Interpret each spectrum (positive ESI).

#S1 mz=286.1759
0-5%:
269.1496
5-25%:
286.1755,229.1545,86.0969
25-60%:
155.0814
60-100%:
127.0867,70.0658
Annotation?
C13H24N3O4+; most likely C13H23N3O4 as [M+H]+. No structure assigned. (p = 0.98). RT = 423 s.
Fragment ions: 286.1755 precursor; 229.1545 C11H21N2O3+ loss of C2H3NO; 155.0814 C7H11N2O2+; 127.0867 C6H11N2O+; 86.0969 C5H12N+; 70.0658 C4H8N+
Structure candidates for C13H23N3O4 [M+H]+, most likely first: Gly-Pro-Ile, CCC(C)C(NC(=O)C1CCCN1C(=O)CN)C(=O)O (16%); Gly-Pro-Leu, CC(C)CC(NC(=O)C1CCCN1C(=O)CN)C(=O)O (10%); not listed (74%)

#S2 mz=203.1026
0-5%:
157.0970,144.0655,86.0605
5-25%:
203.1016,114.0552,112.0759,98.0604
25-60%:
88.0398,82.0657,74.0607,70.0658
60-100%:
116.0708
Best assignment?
Ion formula C8H15N2O4+; adduct and structure open. (p = 0.98). RT = 393 s.
Fragment ions: 203.1016 precursor; 144.0655 C6H10NO3+ loss of C2H5NO; 116.0708 C5H10NO2+ loss of C3H5NO2; 114.0552 C5H8NO2+ loss of C3H7NO2; 112.0759 C6H10NO+ loss of C2H5NO3; 98.0604 C5H8NO+; 88.0398 C3H6NO2+; 86.0605 C4H8NO+; 82.0657 C5H8N+; 74.0607 C3H8NO+; 70.0658 C4H8N+

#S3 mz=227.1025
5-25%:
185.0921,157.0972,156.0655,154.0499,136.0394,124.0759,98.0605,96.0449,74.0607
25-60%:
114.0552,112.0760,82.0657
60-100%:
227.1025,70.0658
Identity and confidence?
Ion formula C10H15N2O4+; adduct and structure open. Class: Carboxylic acids and derivatives. (p = 0.99). RT = 400 s.
Fragment ions: 227.1025 precursor; 185.0921 C8H13N2O3+ loss of C2H2O; 157.0972 C7H13N2O2+ loss of C3H2O2; 156.0655 C7H10NO3+ loss of C3H5NO; 154.0499 C7H8NO3+ loss of C3H7NO; 136.0394 C7H6NO2+ loss of C3H9NO2; 124.0759 C7H10NO+; 114.0552 C5H8NO2+; 112.0760 C6H10NO+; 98.0605 C5H8NO+; 96.0449 C5H6NO+; 82.0657 C5H8N+; 74.0607 C3H8NO+; 70.0658 C4H8N+

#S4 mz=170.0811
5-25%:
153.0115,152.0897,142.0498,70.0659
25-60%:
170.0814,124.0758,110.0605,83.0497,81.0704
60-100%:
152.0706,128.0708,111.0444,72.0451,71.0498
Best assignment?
Ion formula C8H12NO3+; adduct and structure open. (p = 0.99). RT = 384 s.
Fragment ions: 170.0814 precursor; 152.0706 C8H10NO2+ loss of H2O; 142.0498 C6H8NO3+ loss of C2H4; 128.0708 C6H10NO2+ loss of C2H2O; 124.0758 C7H10NO+ loss of CH2O2; 111.0444 C6H7O2+ loss of C2H5NO; 110.0605 C6H8NO+ loss of C2H4O2; 83.0497 C5H7O+ loss of C3H5NO2; 81.0704 C6H9+ loss of C2H3NO3; 72.0451 C3H6NO+ loss of C5H6O2; 71.0498 C4H7O+ loss of C4H5NO2; 70.0659 C4H8N+

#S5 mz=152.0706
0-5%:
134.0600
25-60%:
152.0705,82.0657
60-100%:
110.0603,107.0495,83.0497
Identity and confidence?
Ion formula C8H10NO2+; adduct and structure open. (p = 1.00). RT = 398 s.
Fragment ions: 152.0705 precursor; 110.0603 C6H8NO+ loss of C2H2O; 107.0495 C7H7O+ loss of CH3NO; 83.0497 C5H7O+ loss of C3H3NO; 82.0657 C5H8N+ loss of C3H2O2

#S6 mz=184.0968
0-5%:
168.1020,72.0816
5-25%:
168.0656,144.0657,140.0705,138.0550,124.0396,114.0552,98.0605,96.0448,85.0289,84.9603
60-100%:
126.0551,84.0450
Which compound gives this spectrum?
Ion formula C9H14NO3+; adduct and structure open. (p = 0.99). RT = 408 s.
Fragment ions: 168.0656 C8H10NO3+ loss of CH4; 144.0657 C6H10NO3+ loss of C3H4; 140.0705 C7H10NO2+ loss of C2H4O; 138.0550 C7H8NO2+ loss of C2H6O; 126.0551 C6H8NO2+ loss of C3H6O; 124.0396 C6H6NO2+ loss of C3H8O; 114.0552 C5H8NO2+ loss of C4H6O; 98.0605 C5H8NO+ loss of C4H6O2; 96.0448 C5H6NO+ loss of C4H8O2; 85.0289 C4H5O2+ loss of C5H9NO; 84.0450 C4H6NO+; 72.0816 C4H10N+

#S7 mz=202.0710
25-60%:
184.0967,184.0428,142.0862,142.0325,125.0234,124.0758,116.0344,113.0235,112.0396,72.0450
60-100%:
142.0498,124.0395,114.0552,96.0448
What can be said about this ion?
Best ion formula, uncertain: C8H12NO5+. (p = 0.90). RT = 405 s.
Fragment ions: 142.0498 C6H8NO3+ loss of C2H4O2; 125.0234 C6H5O3+ loss of C2H7NO2; 124.0758 C7H10NO+ loss of CH2O4; 124.0395 C6H6NO2+ loss of C2H6O3; 116.0344 C4H6NO3+ loss of C4H6O2; 114.0552 C5H8NO2+ loss of C3H4O3; 113.0235 C5H5O3+ loss of C3H7NO2; 112.0396 C5H6NO2+ loss of C3H6O3; 96.0448 C5H6NO+; 72.0450 C3H6NO+

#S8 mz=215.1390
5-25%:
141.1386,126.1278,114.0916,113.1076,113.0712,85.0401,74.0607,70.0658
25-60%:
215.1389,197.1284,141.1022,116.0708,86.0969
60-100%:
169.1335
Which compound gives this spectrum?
C10H19N2O3+; most likely C10H18N2O3 as [M+H]+. No structure assigned. (p = 0.97). RT = 402 s.
Fragment ions: 215.1389 precursor; 197.1284 C10H17N2O2+ loss of H2O; 169.1335 C9H17N2O+ loss of CH2O2; 141.1386 C8H17N2+ loss of C2H2O3; 141.1022 C7H13N2O+ loss of C3H6O2; 126.1278 C8H16N+ loss of C2H3NO3; 116.0708 C5H10NO2+ loss of C5H9NO; 114.0916 C6H12NO+; 113.1076 C6H13N2+; 113.0712 C5H9N2O+; 86.0969 C5H12N+; 85.0401 C3H5N2O+; 74.0607 C3H8NO+; 70.0658 C4H8N+
Structure candidates for C10H18N2O3 [M+H]+, most likely first: CC(C)CC1NC(=O)C(C(C)O)NC1=O (23%); 3-butan-2-yl-6-(1-hydroxyethyl)piperazine-2,5-dione, CCC(C)C1NC(=O)C(C(C)O)NC1=O (in silico) (10%); CC(C)CC1NC(C(C)C(=O)O)NC1=O (3%); not listed (64%)

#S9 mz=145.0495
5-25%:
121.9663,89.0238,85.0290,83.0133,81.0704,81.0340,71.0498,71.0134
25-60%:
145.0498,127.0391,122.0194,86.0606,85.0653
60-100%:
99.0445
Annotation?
Ion formula C6H9O4+; adduct and structure open. (p = 1.00). RT = 398 s.
Fragment ions: 145.0498 precursor; 127.0391 C6H7O3+ loss of H2O; 99.0445 C5H7O2+ loss of CH2O2; 89.0238 C3H5O3+ loss of C3H4O; 85.0290 C4H5O2+ loss of C2H4O2; 83.0133 C4H3O2+ loss of C2H6O2; 81.0340 C5H5O+ loss of CH2O2 + H2O; 71.0498 C4H7O+ loss of C2H2O3; 71.0134 C3H3O2+ loss of C3H6O2

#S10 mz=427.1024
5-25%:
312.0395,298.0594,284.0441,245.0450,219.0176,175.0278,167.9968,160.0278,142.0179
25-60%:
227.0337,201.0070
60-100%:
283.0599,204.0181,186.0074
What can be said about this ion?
Unknown. RT = 396 s

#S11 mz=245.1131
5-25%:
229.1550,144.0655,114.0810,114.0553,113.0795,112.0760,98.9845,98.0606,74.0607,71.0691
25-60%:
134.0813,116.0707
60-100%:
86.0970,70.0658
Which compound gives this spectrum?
C10H17N2O5+; most likely C10H16N2O5 as [M+H]+. No structure assigned. (p = 0.93). RT = 395 s.
Fragment ions: 144.0655 C6H10NO3+; 134.0813 C5H12NO3+; 116.0707 C5H10NO2+; 114.0553 C5H8NO2+; 112.0760 C6H10NO+; 98.0606 C5H8NO+; 86.0970 C5H12N+; 74.0607 C3H8NO+; 70.0658 C4H8N+

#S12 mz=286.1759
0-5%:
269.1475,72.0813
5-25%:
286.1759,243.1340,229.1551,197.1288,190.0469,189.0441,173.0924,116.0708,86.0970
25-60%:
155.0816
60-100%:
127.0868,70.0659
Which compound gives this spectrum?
C13H24N3O4+; most likely C13H23N3O4 as [M+H]+. No structure assigned. (p = 0.97). RT = 399 s.
Fragment ions: 286.1759 precursor; 243.1340 C11H19N2O4+ loss of C2H5N; 229.1551 C11H21N2O3+ loss of C2H3NO; 197.1288 C10H17N2O2+ loss of C3H7NO2; 173.0924 C7H13N2O3+; 155.0816 C7H11N2O2+; 127.0868 C6H11N2O+; 116.0708 C5H10NO2+; 86.0970 C5H12N+; 72.0813 C4H10N+; 70.0659 C4H8N+
Structure candidates for C13H23N3O4 [M+H]+, most likely first: Gly-Pro-Ile, CCC(C)C(NC(=O)C1CCCN1C(=O)CN)C(=O)O (15%); Gly-Pro-Leu, CC(C)CC(NC(=O)C1CCCN1C(=O)CN)C(=O)O (10%); not listed (75%)

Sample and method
Organism listed for the study: Streptomyces
Acquired on: Q Exactive
Extract: methanol
Genotype: wild type
Medium: MYM
Study: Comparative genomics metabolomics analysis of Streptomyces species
